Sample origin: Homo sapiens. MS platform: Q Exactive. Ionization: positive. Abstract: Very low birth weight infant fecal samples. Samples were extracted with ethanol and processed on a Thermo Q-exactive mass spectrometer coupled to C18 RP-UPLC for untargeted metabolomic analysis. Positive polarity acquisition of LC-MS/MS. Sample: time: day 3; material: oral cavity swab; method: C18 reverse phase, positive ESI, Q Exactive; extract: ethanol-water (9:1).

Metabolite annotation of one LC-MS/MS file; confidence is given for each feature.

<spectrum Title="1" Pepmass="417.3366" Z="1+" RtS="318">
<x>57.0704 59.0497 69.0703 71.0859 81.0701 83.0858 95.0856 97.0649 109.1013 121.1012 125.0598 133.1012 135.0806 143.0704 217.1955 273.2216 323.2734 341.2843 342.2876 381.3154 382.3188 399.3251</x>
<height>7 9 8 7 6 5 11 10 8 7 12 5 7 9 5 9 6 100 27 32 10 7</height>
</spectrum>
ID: Ion formula C27H45O3+; adduct and structure open.
Fragment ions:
399.3251 C27H43O2+ (H2O lost)
381.3154 C27H41O+ (2 H2O lost)
341.2843 C24H37O+ (C3H8O2 lost)
323.2734 C24H35+ (C3H10O3 lost)
273.2216 C19H29O+
217.1955 C16H25+
143.0704 C7H11O3+
135.0806 C9H11O+
133.1012 C10H13+
125.0598 C7H9O2+
121.1012 C9H13+
109.1013 C8H13+
97.0649 C6H9O+
95.0856 C7H11+
83.0858 C6H11+
81.0701 C6H9+
71.0859 C5H11+
69.0703 C5H9+
59.0497 C3H7O+
57.0704 C4H9+

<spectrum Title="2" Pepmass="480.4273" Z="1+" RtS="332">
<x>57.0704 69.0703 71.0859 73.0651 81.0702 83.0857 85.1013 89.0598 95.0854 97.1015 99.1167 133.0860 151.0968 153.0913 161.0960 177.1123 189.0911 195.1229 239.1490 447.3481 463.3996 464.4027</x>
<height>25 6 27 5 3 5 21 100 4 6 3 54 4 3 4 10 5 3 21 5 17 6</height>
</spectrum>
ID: Likely formula C26H54O6 ([M+NH4]+, ion C26H58NO6+). Likely class: Organooxygen compounds.
Structure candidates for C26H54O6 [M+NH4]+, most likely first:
2-[2-[2-[2-(2-hexadecoxyethoxy)ethoxy]ethoxy]ethoxy]ethanol, CCCCCCCCCCCCCCCCOCCOCCOCCOCCOCCO (48%)
not listed (52%)
Fragment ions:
463.3996 C26H55O6+ (NH3 lost)
239.1490 C10H23O6+
151.0968 C6H15O4+
97.1015 C7H13+
85.1013 C6H13+
83.0857 C6H11+
73.0651 C4H9O+
71.0859 C5H11+
69.0703 C5H9+
57.0704 C4H9+

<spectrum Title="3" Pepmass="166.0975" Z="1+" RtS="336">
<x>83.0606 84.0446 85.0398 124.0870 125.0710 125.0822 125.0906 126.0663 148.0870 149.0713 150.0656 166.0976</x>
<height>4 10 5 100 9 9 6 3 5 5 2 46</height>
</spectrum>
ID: Ion formula C8H12N3O+; adduct and structure open.
Fragment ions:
166.0976 C8H12N3O+ precursor
149.0713 C8H9N2O+ (NH3 lost)
148.0870 C8H10N3+ (H2O lost)
125.0710 C6H9N2O+ (C2H3N lost)
124.0870 C6H10N3+ (C2H2O lost)
85.0398 C3H5N2O+ (C5H7N lost)
84.0446 C4H6NO+ (C4H6N2 lost)
83.0606 C4H7N2+ (C4H5NO lost)

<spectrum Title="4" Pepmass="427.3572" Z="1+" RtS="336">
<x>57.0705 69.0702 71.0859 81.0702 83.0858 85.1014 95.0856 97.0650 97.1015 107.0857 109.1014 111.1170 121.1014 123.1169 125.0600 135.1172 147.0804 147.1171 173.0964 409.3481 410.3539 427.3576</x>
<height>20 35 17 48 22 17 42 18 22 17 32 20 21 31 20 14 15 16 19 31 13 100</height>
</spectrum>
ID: Ion formula C29H47O2+; adduct and structure open. Likely class: Steroids and steroid derivatives.
Structure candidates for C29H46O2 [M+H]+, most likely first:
CCC(CCC(C)C1CCC2(C)C1CCC1C2CC(=O)C2=CC(=O)CCC21C)C(C)C (7%)
CCC(CCC(C)C1CCC2C3=CC(=O)C4CC(=O)CCC4(C)C3CCC21C)C(C)C (in silico) (6%)
not listed (87%)
Fragment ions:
427.3576 C29H47O2+ precursor
409.3481 C29H45O+ (H2O lost)
173.0964 C12H13O+
147.1171 C11H15+
147.0804 C10H11O+
135.1172 C10H15+
125.0600 C7H9O2+
123.1169 C9H15+
121.1014 C9H13+
111.1170 C8H15+
109.1014 C8H13+
107.0857 C8H11+
97.1015 C7H13+
97.0650 C6H9O+
95.0856 C7H11+
85.1014 C6H13+
83.0858 C6H11+
81.0702 C6H9+
71.0859 C5H11+
69.0702 C5H9+
57.0705 C4H9+

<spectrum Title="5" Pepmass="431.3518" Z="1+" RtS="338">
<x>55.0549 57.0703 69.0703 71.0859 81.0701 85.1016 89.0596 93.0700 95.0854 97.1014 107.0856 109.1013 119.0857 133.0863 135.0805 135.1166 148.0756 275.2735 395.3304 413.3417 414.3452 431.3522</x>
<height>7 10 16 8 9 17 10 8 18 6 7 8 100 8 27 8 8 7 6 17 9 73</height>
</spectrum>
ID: Ion formula C28H47O3+; adduct and structure open.
Fragment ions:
431.3522 C28H47O3+ precursor
413.3417 C28H45O2+ (H2O lost)
395.3304 C28H43O+ (2 H2O lost)
275.2735 C20H35+
135.1166 C10H15+
135.0805 C9H11O+
119.0857 C9H11+
109.1013 C8H13+
107.0856 C8H11+
97.1014 C7H13+
95.0854 C7H11+
93.0700 C7H9+
85.1016 C6H13+
81.0701 C6H9+
71.0859 C5H11+
69.0703 C5H9+
57.0703 C4H9+
55.0549 C4H7+

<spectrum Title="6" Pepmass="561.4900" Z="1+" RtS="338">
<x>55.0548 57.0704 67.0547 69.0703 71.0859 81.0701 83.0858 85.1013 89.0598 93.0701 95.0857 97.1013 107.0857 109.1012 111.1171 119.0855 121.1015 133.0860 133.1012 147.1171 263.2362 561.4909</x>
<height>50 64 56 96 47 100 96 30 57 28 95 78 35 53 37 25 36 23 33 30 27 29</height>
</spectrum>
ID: Ion formula C36H65O4+; adduct and structure open.
Fragment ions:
561.4909 C36H65O4+ precursor
263.2362 C18H31O+
147.1171 C11H15+
133.1012 C10H13+
121.1015 C9H13+
119.0855 C9H11+
111.1171 C8H15+
109.1012 C8H13+
107.0857 C8H11+
97.1013 C7H13+
95.0857 C7H11+
93.0701 C7H9+
85.1013 C6H13+
83.0858 C6H11+
81.0701 C6H9+
71.0859 C5H11+
69.0703 C5H9+
67.0547 C5H7+
57.0704 C4H9+
55.0548 C4H7+

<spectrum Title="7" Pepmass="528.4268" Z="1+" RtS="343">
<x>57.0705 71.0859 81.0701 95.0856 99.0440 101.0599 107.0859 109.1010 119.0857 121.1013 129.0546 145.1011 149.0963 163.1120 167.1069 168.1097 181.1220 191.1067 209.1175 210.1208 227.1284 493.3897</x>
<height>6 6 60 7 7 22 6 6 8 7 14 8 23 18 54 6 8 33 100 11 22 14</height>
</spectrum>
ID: Likely formula C30H54O6 ([M+NH4]+, ion C30H58NO6+).
Fragment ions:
493.3897 C30H53O5+ (H2O + NH3 lost)
227.1284 C12H19O4+
209.1175 C12H17O3+
191.1067 C12H15O2+
181.1220 C11H17O2+
167.1069 C10H15O2+
163.1120 C11H15O+
149.0963 C10H13O+
145.1011 C11H13+
129.0546 C6H9O3+
121.1013 C9H13+
119.0857 C9H11+
109.1010 C8H13+
107.0859 C8H11+
101.0599 C5H9O2+
99.0440 C5H7O2+
95.0856 C7H11+
81.0701 C6H9+
71.0859 C5H11+
57.0705 C4H9+

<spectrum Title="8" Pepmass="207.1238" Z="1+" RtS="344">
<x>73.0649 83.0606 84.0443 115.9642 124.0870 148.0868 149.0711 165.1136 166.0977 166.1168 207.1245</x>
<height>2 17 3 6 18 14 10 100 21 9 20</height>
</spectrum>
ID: Likely formula C10H14N4O ([M+H]+, ion C10H15N4O+).
Fragment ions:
207.1245 C10H15N4O+ precursor
166.0977 C8H12N3O+ (C2H3N lost)
165.1136 C8H13N4+ (C2H2O lost)
149.0711 C8H9N2O+ (C2H6N2 lost)
148.0868 C8H10N3+ (C2H5NO lost)
124.0870 C6H10N3+ (C4H5NO lost)
83.0606 C4H7N2+

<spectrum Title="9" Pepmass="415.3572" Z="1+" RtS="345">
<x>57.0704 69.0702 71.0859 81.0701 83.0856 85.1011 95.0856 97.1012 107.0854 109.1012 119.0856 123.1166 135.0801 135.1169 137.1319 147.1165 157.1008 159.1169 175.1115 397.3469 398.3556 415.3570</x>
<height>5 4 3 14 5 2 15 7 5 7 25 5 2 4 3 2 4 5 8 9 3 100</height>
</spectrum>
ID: Likely formula C28H46O2 ([M+H]+, ion C28H47O2+). Likely class: Steroids and steroid derivatives.
Structure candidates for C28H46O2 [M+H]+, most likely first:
7-Ketocampesterol, CC(C)C(C)CCC(C)C1CCC2C3C(=O)C=C4CC(O)CCC4(C)C3CCC12C (12%)
CC(C)C(C)CCC(C)C1CCC2C3C(C=O)=C4CC(O)CCC4(C)C3CCC12C (10%)
5a-Campestan-3,6-dion, CC(C)C(C)CCC(C)C1CCC2C3CC(=O)C4CC(=O)CCC4(C)C3CCC12C (4%)
CCC(CCCC1CCC2C3C(=O)C=C4CC(O)CCC4(C)C3CCC12C)C(C)C (4%)
CC(CCCC(C)(C)C)C1CCC2C3C(=O)C=C4CC(O)CCC4(C)C3CCC12C (3%)
not listed (67%)
Fragment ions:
415.3570 C28H47O2+ precursor
398.3556 C28H46O+•
397.3469 C28H45O+ (H2O lost)
175.1115 C12H15O+
159.1169 C12H15+
157.1008 C12H13+
147.1165 C11H15+
137.1319 C10H17+
135.1169 C10H15+
135.0801 C9H11O+
123.1166 C9H15+
119.0856 C9H11+
109.1012 C8H13+
107.0854 C8H11+
97.1012 C7H13+
95.0856 C7H11+
85.1011 C6H13+
83.0856 C6H11+
81.0701 C6H9+
71.0859 C5H11+
69.0702 C5H9+
57.0704 C4H9+

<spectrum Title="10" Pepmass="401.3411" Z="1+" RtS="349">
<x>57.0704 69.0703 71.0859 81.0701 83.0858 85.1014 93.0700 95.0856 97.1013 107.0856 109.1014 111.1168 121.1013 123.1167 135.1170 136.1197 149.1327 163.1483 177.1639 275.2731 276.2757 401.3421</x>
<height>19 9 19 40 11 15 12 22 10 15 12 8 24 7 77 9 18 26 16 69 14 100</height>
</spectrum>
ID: Ion formula C27H45O2+; adduct and structure open.
Fragment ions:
401.3421 C27H45O2+ precursor
275.2731 C20H35+
177.1639 C13H21+
163.1483 C12H19+
149.1327 C11H17+
135.1170 C10H15+
123.1167 C9H15+
121.1013 C9H13+
111.1168 C8H15+
109.1014 C8H13+
107.0856 C8H11+
97.1013 C7H13+
95.0856 C7H11+
93.0700 C7H9+
85.1014 C6H13+
83.0858 C6H11+
81.0701 C6H9+
71.0859 C5H11+
69.0703 C5H9+
57.0704 C4H9+

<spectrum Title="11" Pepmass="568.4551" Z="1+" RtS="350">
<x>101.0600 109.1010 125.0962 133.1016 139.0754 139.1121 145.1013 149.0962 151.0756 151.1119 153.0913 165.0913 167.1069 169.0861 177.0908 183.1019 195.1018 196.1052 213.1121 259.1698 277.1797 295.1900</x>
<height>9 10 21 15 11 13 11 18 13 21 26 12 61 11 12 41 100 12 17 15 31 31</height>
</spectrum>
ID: Likely formula C33H58O6 ([M+NH4]+, ion C33H62NO6+).
Fragment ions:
295.1900 C17H27O4+
277.1797 C17H25O3+
259.1698 C17H23O2+
213.1121 C11H17O4+
195.1018 C11H15O3+
183.1019 C10H15O3+
177.0908 C11H13O2+
169.0861 C9H13O3+
167.1069 C10H15O2+
165.0913 C10H13O2+
153.0913 C9H13O2+
151.1119 C10H15O+
151.0756 C9H11O2+
149.0962 C10H13O+
145.1013 C11H13+
139.1121 C9H15O+
139.0754 C8H11O2+
133.1016 C10H13+
125.0962 C8H13O+
109.1010 C8H13+
101.0600 C5H9O2+

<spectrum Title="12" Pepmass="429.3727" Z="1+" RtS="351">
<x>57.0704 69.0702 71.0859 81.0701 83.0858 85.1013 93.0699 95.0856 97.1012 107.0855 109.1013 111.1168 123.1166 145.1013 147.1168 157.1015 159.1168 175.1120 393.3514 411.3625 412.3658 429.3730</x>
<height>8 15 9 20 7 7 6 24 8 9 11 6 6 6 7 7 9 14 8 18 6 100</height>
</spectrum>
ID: Level 3: related to the [M+H-H2O]+ ion of cholestan-6-oxo-3,5-diol (LMST01010126), CC(C)CCCC(C)C1CCC2C3CC(=O)C4(O)CC(O)CCC4(C)C3CCC12C, with +C2H4 (+28.0313 Da). That gives C29H49O2+. Treat the relationship as a lead only.
Fragment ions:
429.3730 C29H49O2+ precursor
411.3625 C29H47O+ (H2O lost)
393.3514 C29H45+ (2 H2O lost)
175.1120 C12H15O+
159.1168 C12H15+
157.1015 C12H13+
147.1168 C11H15+
145.1013 C11H13+
123.1166 C9H15+
111.1168 C8H15+
109.1013 C8H13+
107.0855 C8H11+
97.1012 C7H13+
95.0856 C7H11+
93.0699 C7H9+
85.1013 C6H13+
83.0858 C6H11+
81.0701 C6H9+
71.0859 C5H11+
69.0702 C5H9+
57.0704 C4H9+

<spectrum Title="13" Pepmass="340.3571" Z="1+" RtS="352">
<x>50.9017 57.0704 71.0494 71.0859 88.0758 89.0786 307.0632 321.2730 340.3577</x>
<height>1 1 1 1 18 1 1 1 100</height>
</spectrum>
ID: Likely formula C22H45NO ([M+H]+, ion C22H46NO+).
Structure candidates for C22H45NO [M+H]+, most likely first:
N-octadecylbutanamide, CCCCCCCCCCCCCCCCCCNC(=O)CCC (47%)
2-methyl-N-octadecylpropanamide, CCCCCCCCCCCCCCCCCCNC(=O)C(C)C (4%)
not listed (49%)
Fragment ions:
340.3577 C22H46NO+ precursor
88.0758 C4H10NO+
71.0859 C5H11+
71.0494 C4H7O+
57.0704 C4H9+

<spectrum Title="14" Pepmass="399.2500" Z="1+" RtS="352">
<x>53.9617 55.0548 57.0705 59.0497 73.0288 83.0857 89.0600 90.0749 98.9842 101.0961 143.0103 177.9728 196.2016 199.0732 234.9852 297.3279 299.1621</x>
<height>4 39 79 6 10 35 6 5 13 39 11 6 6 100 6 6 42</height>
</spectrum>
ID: [M+H]+ of C18H39O7P: Tri(butoxyethyl)phosphate, CCCCOCCOP(=O)(OCCOCCCC)OCCOCCCC. Likely class: Organic phosphoric acids and derivatives.
Structure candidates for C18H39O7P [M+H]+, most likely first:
Tri(butoxyethyl)phosphate, CCCCOCCOP(=O)(OCCOCCCC)OCCOCCCC (96%)
not listed (4%)
Fragment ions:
299.1621 C12H28O6P+ from *OP(=O)(OCCOCCCC)OCCOCCCC
199.0732 C6H16O5P+
143.0103 C2H8O5P+
101.0961 C6H13O+ from *CCOCCCC
98.9842 H4O4P+
89.0600 C4H9O2+
83.0857 C6H11+
73.0288 C3H5O2+
59.0497 C3H7O+
57.0705 C4H9+ from *CCCC
55.0548 C4H7+

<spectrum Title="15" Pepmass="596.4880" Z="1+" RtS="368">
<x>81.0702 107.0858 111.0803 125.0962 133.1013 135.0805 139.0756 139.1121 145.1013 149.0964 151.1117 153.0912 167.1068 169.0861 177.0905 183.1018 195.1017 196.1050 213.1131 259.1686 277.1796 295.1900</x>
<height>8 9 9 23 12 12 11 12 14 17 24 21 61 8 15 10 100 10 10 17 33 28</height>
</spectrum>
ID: Likely formula C35H62O6 ([M+NH4]+, ion C35H66NO6+).
Fragment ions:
295.1900 C17H27O4+
277.1796 C17H25O3+
259.1686 C17H23O2+
213.1131 C11H17O4+
195.1017 C11H15O3+
183.1018 C10H15O3+
177.0905 C11H13O2+
169.0861 C9H13O3+
167.1068 C10H15O2+
153.0912 C9H13O2+
151.1117 C10H15O+
149.0964 C10H13O+
145.1013 C11H13+
139.1121 C9H15O+
139.0756 C8H11O2+
135.0805 C9H11O+
133.1013 C10H13+
125.0962 C8H13O+
111.0803 C7H11O+
107.0858 C8H11+
81.0702 C6H9+

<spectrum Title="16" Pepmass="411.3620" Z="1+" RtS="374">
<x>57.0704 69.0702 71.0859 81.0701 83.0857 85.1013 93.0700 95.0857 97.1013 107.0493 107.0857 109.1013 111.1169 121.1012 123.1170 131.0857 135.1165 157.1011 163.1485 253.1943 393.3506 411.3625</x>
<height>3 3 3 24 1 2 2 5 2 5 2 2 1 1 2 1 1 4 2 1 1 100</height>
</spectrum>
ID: Ion formula C29H47O+; adduct and structure open. Likely class: Steroids and steroid derivatives.
Fragment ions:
411.3625 C29H47O+ precursor
393.3506 C29H45+ (H2O lost)
163.1485 C12H19+
157.1011 C12H13+
135.1165 C10H15+
123.1170 C9H15+
121.1012 C9H13+
109.1013 C8H13+
107.0857 C8H11+
107.0493 C7H7O+
97.1013 C7H13+
95.0857 C7H11+
93.0700 C7H9+
85.1013 C6H13+
83.0857 C6H11+
81.0701 C6H9+
71.0859 C5H11+
69.0702 C5H9+
57.0704 C4H9+

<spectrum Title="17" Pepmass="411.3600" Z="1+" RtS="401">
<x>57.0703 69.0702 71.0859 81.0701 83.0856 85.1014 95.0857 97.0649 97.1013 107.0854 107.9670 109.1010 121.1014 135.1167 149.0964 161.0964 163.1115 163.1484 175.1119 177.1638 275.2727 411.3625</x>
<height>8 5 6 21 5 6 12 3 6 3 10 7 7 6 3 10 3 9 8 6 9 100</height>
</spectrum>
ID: Likely formula C29H46O ([M+H]+, ion C29H47O+).
Structure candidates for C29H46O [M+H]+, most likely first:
Stigmasta-3,5-dien-7-one, CCC(CCC(C)C1CCC2C3C(=O)C=C4C=CCCC4(C)C3CCC12C)C(C)C (39%)
CCC(CCC(C)C1CCC2C3CC=C4CC(=O)C=CC4(C)C3CCC12C)C(C)C (7%)
CCC(CCC(C)C1CCC2C3CC(=O)C4=CC=CCC4(C)C3CCC12C)C(C)C (4%)
not listed (50%)
Fragment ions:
411.3625 C29H47O+ precursor
275.2727 C20H35+
177.1638 C13H21+
175.1119 C12H15O+
163.1484 C12H19+
163.1115 C11H15O+
161.0964 C11H13O+
149.0964 C10H13O+
135.1167 C10H15+
121.1014 C9H13+
109.1010 C8H13+
107.0854 C8H11+
97.1013 C7H13+
97.0649 C6H9O+
95.0857 C7H11+
85.1014 C6H13+
83.0856 C6H11+
81.0701 C6H9+
71.0859 C5H11+
69.0702 C5H9+
57.0703 C4H9+

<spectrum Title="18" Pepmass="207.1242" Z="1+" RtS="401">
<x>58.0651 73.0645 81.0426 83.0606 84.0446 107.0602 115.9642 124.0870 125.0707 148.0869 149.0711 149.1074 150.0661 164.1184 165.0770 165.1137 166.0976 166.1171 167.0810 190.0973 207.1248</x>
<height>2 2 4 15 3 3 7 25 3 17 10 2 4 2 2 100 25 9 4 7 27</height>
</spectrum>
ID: Likely formula C10H14N4O ([M+H]+, ion C10H15N4O+).
Fragment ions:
207.1248 C10H15N4O+ precursor
190.0973 C10H12N3O+ (NH3 lost)
166.0976 C8H12N3O+ (C2H3N lost)
165.1137 C8H13N4+ (C2H2O lost)
150.0661 C7H8N3O+ (C3H7N lost)
149.0711 C8H9N2O+ (C2H6N2 lost)
148.0869 C8H10N3+ (C2H5NO lost)
124.0870 C6H10N3+ (C4H5NO lost)
83.0606 C4H7N2+

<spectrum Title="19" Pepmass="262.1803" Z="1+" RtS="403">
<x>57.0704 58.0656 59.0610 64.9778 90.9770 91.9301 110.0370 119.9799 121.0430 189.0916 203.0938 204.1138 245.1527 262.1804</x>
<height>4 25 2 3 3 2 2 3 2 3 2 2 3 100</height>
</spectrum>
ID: Ion formula C16H24NO2+; adduct and structure open.
Fragment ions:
262.1804 C16H24NO2+ precursor
245.1527 C16H21O2+ (NH3 lost)
189.0916 C12H13O2+ (C4H11N lost)
58.0656 C3H8N+
57.0704 C4H9+

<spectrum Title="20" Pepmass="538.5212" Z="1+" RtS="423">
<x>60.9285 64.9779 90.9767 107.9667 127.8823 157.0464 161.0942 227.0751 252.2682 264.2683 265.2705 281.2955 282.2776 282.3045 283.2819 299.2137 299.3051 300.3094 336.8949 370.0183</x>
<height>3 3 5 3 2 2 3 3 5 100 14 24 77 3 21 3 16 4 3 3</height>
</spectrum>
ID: ceramide; Cer 18:1;O2/16:0; C34H67NO3; [M+H]+. Double-bond positions are not determined.
Fragment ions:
282.2776 C18H36NO+
264.2683 C18H34N+
252.2682 C17H34N+

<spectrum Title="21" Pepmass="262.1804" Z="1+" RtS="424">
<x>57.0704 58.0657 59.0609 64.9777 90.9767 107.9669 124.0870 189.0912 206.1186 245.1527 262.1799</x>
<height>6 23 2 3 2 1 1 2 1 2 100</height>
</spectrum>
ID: Ion formula C16H24NO2+; adduct and structure open.
Fragment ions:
262.1799 C16H24NO2+ precursor
245.1527 C16H21O2+ (NH3 lost)
206.1186 C12H16NO2+ (C4H8 lost)
189.0912 C12H13O2+ (C4H11N lost)
58.0657 C3H8N+
57.0704 C4H9+

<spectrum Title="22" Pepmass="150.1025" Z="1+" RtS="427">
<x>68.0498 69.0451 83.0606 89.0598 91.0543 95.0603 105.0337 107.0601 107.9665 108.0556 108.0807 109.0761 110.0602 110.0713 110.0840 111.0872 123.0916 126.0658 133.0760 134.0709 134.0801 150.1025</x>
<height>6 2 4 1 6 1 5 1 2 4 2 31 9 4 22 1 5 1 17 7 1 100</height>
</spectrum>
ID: Ion formula C8H12N3+; adduct and structure open.
Fragment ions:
150.1025 C8H12N3+ precursor
134.0709 C7H8N3+ (CH4 lost)
133.0760 C8H9N2+ (NH3 lost)
123.0916 C7H11N2+ (HCN lost)
110.0713 C5H8N3+ (C3H4 lost)
109.0761 C6H9N2+ (C2H3N lost)
108.0807 C7H10N+ (CH2N2 lost)
108.0556 C5H6N3+ (C3H6 lost)
107.0601 C6H7N2+ (C2H5N lost)
95.0603 C5H7N2+ (C3H5N lost)
91.0543 C7H7+ (CH5N3 lost)
83.0606 C4H7N2+ (C4H5N lost)
69.0451 C3H5N2+ (C5H7N lost)
68.0498 C4H6N+ (C4H6N2 lost)

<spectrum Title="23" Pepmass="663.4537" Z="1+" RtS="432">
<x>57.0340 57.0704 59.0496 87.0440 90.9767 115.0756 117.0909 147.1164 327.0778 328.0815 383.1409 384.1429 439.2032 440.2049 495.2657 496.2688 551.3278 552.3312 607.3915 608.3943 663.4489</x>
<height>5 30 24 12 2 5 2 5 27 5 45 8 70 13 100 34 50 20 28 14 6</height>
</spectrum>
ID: Tentative: Tris(2,4-di-tert-butylphenyl)phosphate (C42H63O4P, [M+H]+), CC(C)(C)c1ccc(OP(=O)(Oc2ccc(C(C)(C)C)cc2C(C)(C)C)Oc2ccc(C(C)(C)C)cc2C(C)(C)C)c(C(C)(C)C)c1, or a close isomer. Compound class: Organic phosphoric acids and derivatives.
Fragment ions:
663.4489 C42H64O4P+ precursor
607.3915 C38H56O4P+ (C4H8 lost)
551.3278 C34H48O4P+
495.2657 C30H40O4P+
439.2032 C26H32O4P+
383.1409 C22H24O4P+
327.0778 C18H16O4P+

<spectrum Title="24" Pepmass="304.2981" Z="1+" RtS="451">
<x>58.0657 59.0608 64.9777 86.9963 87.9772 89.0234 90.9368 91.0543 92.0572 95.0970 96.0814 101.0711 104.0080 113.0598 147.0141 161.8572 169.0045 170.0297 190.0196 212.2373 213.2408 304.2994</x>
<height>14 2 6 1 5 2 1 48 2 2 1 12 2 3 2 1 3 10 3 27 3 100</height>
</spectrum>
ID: Benzododecinium, CCCCCCCCCCCC[N+](C)(C)Cc1ccccc1 or a close isomer (C21H38N, [M]+). Likely class: Benzene and substituted derivatives.
Structure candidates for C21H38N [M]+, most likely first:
Benzododecinium, CCCCCCCCCCCC[N+](C)(C)Cc1ccccc1 (95%)
not listed (5%)
Fragment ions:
304.2994 C21H38N+ precursor
212.2373 C14H30N+ (C7H8 lost)
91.0543 C7H7+
58.0657 C3H8N+

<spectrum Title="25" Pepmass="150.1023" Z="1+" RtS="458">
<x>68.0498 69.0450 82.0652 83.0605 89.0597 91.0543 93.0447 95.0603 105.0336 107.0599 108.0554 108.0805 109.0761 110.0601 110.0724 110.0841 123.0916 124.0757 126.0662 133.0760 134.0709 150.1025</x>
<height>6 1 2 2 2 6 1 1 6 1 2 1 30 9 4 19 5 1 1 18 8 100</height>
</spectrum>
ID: Ion formula C8H12N3+; adduct and structure open.
Fragment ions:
150.1025 C8H12N3+ precursor
134.0709 C7H8N3+ (CH4 lost)
133.0760 C8H9N2+ (NH3 lost)
123.0916 C7H11N2+ (HCN lost)
110.0724 C5H8N3+ (C3H4 lost)
109.0761 C6H9N2+ (C2H3N lost)
108.0805 C7H10N+ (CH2N2 lost)
108.0554 C5H6N3+ (C3H6 lost)
95.0603 C5H7N2+ (C3H5N lost)
91.0543 C7H7+ (CH5N3 lost)
83.0605 C4H7N2+ (C4H5N lost)
82.0652 C5H8N+ (C3H4N2 lost)
69.0450 C3H5N2+ (C5H7N lost)
68.0498 C4H6N+ (C4H6N2 lost)

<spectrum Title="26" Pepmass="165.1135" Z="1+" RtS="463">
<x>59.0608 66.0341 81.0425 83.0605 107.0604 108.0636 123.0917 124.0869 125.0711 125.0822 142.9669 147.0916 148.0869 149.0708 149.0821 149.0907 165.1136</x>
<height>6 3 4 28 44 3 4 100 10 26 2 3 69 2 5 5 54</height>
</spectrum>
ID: Ion formula C8H13N4+; adduct and structure open.
Fragment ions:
165.1136 C8H13N4+ precursor
149.0821 C7H9N4+ (CH4 lost)
148.0869 C8H10N3+ (NH3 lost)
125.0822 C5H9N4+ (C3H4 lost)
124.0869 C6H10N3+ (C2H3N lost)
107.0604 C6H7N2+ (C2H6N2 lost)
83.0605 C4H7N2+ (C4H6N2 lost)
59.0608 C2H7N2+

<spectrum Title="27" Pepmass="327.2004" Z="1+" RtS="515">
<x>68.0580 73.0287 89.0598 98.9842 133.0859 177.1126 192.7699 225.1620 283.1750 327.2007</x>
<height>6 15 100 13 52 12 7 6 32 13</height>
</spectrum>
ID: heptaethylene glycol, OCCOCCOCCOCCOCCOCCOCCO or a close isomer (C14H30O8, [M+H]+). Likely class: Organooxygen compounds.
Structure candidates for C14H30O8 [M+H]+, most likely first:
heptaethylene glycol, OCCOCCOCCOCCOCCOCCOCCO (49%)
not listed (51%)
Fragment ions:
327.2007 C14H31O8+ precursor
283.1750 C12H27O7+ (C2H4O lost)
177.1126 C8H17O4+
133.0859 C6H13O3+
89.0598 C4H9O2+
73.0287 C3H5O2+
